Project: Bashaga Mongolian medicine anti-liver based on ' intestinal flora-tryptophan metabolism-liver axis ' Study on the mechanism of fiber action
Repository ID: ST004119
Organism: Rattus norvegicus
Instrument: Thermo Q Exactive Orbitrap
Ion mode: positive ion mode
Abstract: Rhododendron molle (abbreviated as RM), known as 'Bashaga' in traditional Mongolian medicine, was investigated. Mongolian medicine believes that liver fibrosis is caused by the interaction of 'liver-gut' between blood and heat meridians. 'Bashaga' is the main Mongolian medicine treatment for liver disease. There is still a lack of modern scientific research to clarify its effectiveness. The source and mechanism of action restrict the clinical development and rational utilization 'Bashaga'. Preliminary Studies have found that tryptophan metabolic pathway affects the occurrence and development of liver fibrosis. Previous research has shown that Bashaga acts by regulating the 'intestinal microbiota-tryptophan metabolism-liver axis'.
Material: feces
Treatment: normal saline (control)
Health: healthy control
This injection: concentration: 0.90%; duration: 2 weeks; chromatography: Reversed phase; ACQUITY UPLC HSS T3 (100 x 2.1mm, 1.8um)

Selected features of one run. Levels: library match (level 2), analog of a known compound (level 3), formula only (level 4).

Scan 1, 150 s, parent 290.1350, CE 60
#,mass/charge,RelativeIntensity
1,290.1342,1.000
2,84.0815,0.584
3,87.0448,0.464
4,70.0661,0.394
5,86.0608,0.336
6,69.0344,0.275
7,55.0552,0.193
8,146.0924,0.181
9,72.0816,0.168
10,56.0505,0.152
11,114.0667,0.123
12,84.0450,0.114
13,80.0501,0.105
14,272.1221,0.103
Unassigned.

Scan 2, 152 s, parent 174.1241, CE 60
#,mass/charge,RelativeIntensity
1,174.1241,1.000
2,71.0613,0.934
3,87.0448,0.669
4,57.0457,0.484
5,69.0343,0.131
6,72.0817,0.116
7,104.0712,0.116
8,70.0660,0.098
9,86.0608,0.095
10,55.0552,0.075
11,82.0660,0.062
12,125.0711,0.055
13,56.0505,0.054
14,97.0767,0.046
Likely formula C7H15N3O2 ([M+H]+, ion C7H16N3O2+). Likely class: Carboxylic acids and derivatives.
Chance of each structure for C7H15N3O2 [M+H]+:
  CN=C(NC)NCCCC(=O)O (in silico), p=0.22
  not listed, p=0.78

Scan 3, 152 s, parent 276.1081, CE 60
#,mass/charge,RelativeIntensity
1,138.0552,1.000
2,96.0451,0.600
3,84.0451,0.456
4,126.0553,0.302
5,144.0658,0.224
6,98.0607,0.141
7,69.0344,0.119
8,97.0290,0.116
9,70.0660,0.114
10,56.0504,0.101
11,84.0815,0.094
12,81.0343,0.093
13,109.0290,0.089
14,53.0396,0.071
The ion is C11H18NO7+. Likely class: Organooxygen compounds.

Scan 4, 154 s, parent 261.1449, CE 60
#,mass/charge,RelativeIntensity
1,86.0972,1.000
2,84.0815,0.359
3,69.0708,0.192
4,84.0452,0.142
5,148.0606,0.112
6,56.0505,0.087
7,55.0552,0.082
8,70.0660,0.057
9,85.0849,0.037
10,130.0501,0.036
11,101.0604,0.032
Level 3: C11H20N2O5 | [M+H]+ | Leu-Glu or isomer | CC(C)CC(N)C(=O)NC(CCC(=O)O)C(=O)O

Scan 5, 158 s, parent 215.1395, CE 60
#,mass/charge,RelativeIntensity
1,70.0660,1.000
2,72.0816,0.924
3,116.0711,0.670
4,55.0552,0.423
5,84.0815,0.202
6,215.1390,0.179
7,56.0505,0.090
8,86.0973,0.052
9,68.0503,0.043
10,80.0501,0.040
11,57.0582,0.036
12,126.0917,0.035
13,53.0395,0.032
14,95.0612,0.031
Formula C10H18N2O3, ion [M+H]+. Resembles Valylproline (CC(C)C(N)C(=O)N1CCCC1C(=O)O) but not peak for peak; possibly an isomer. The isomer H-Pro-Val-OH (CC(C)C(NC(=O)C1CCCN1)C(=O)O) fits about as well.

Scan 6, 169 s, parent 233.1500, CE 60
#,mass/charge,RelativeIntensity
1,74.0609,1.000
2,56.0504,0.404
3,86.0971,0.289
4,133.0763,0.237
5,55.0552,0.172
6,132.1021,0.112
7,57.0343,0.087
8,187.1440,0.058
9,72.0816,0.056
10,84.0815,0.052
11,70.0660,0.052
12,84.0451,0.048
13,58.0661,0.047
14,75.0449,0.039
Likely formula C10H20N2O4 ([M+H]+, ion C10H21N2O4+).
Chance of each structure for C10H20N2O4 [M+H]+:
  Threonylleucine, CC(C)CC(NC(=O)C(N)C(C)O)C(=O)O, p=0.08
  Thr-Ile, CCC(C)C(NC(=O)C(N)C(C)O)C(=O)O, p=0.04
  not listed, p=0.88

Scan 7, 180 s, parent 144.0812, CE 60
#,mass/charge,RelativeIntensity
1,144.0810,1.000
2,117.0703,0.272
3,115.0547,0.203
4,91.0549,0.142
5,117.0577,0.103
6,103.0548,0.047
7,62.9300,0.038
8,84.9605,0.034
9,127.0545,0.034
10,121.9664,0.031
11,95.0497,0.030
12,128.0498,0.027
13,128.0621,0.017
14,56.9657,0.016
The ion is C10H10N+. Likely class: Indoles and derivatives.

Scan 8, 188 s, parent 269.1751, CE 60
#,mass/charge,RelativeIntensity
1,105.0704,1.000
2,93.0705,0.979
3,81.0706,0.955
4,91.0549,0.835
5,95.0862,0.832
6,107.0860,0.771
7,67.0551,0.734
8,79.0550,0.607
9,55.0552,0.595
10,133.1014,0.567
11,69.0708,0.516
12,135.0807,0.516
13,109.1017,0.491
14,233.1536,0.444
The ion is C15H25O4+.

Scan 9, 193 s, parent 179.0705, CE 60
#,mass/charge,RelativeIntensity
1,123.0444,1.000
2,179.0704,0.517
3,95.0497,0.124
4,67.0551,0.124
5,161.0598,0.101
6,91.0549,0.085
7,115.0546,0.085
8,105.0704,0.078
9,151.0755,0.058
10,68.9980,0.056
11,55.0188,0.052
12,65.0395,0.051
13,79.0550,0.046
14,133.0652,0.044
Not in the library, but it fragments like 4-(4-Hydroxyphenyl)butan-2-one (CC(=O)CCc1ccc(O)cc1) offset by +13.9793 = +O -H2. So [M+H]+ of C10H10O3. The formula is firmer than the structure.

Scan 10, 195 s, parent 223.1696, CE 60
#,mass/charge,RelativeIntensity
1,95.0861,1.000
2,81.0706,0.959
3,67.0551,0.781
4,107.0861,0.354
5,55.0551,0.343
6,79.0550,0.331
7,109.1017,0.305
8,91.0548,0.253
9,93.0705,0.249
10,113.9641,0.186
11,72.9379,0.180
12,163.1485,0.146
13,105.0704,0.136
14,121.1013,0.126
The ion is C14H23O2+.

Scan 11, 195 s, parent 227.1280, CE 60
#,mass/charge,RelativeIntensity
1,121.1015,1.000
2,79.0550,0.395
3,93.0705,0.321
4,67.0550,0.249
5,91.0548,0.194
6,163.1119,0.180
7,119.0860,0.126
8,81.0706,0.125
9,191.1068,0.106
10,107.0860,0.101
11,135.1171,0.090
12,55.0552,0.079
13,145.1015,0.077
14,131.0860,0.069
Likely formula C12H18O4 ([M+H]+, ion C12H19O4+).
Chance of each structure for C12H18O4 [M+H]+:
  5-[4-(5-oxooxolan-2-yl)butyl]oxolan-2-one, O=C1CCC(CCCCC2CCC(=O)O2)O1, p=0.11
  not listed, p=0.89

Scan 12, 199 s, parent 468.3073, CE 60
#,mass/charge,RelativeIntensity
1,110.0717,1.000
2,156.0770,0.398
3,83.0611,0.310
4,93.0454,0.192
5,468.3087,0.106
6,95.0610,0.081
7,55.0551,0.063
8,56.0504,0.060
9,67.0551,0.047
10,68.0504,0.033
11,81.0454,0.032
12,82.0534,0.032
The ion is C24H42N3O6+. Likely class: Carboxylic acids and derivatives.

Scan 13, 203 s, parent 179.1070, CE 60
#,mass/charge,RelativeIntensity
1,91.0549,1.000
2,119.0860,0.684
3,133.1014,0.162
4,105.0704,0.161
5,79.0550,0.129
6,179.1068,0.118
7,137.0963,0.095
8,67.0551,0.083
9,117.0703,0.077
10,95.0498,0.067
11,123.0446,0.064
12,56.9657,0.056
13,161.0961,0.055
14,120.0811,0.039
The ion is C11H15O2+.

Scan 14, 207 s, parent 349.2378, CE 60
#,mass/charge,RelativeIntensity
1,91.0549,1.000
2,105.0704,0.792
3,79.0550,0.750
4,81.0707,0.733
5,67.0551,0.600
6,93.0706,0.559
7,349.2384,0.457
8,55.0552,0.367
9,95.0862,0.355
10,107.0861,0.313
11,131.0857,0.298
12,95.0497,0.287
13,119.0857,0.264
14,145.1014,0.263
The ion is C21H33O4+.

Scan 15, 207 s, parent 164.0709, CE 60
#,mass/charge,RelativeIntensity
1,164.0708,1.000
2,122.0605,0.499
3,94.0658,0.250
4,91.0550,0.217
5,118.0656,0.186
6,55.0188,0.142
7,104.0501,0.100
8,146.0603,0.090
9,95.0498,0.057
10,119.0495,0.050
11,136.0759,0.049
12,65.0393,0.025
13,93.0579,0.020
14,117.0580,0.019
Likely formula C9H9NO2 ([M+H]+, ion C9H10NO2+).
Chance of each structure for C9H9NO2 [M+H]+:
  O=C1CCc2cccc(O)c2N1, p=0.25
  5-hydroxy-3,4-dihydro-2(1h)-quinolinone, O=C1CCc2c(O)cccc2N1, p=0.11
  O=C1CCc2cc(O)ccc2N1, p=0.06
  not listed, p=0.58

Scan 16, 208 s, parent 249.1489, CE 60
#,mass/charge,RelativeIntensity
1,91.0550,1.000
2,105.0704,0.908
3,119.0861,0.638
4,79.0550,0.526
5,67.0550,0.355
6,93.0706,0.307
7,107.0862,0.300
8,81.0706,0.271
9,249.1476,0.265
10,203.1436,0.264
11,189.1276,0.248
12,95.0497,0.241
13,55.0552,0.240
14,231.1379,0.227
The ion is C15H21O3+.

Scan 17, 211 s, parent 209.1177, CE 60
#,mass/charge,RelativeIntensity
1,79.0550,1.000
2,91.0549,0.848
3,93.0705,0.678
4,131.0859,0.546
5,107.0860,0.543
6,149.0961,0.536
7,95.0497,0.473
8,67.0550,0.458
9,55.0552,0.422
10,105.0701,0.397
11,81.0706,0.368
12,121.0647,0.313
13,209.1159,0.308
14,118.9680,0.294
The ion is C12H17O3+.

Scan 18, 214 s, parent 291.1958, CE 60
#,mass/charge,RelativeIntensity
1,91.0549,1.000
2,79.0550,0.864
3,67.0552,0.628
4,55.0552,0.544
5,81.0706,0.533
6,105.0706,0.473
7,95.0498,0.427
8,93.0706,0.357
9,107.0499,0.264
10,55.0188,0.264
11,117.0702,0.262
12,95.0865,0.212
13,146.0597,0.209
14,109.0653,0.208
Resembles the [M+H-H2O]+ spectrum of FA 18:3;O2 (m/z 293.2111); the precursor differs by -H2. Ion formula C18H27O3+. The scaffold is a hypothesis.

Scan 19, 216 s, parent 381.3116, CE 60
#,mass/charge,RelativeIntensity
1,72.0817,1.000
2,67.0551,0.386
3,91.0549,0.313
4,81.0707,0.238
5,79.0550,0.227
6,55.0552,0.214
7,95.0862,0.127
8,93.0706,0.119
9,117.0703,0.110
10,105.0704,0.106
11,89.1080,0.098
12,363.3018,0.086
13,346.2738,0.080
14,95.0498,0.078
Likely formula C22H40N2O3 ([M+H]+, ion C22H41N2O3+).

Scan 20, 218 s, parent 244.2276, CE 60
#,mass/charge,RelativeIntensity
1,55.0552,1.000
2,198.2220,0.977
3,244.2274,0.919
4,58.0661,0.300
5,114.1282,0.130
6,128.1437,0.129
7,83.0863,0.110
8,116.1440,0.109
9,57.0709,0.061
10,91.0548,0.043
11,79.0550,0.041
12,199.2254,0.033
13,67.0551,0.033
Likely formula C14H29NO2 ([M+H]+, ion C14H30NO2+).
Chance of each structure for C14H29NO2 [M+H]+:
  2-Amino-tetradecanoic acid, CCCCCCCCCCCCC(N)C(=O)O, p=0.08
  2-(dimethylamino)-2-pentylheptanoic acid, CCCCCC(CCCCC)(C(=O)O)N(C)C, p=0.04
  not listed, p=0.88
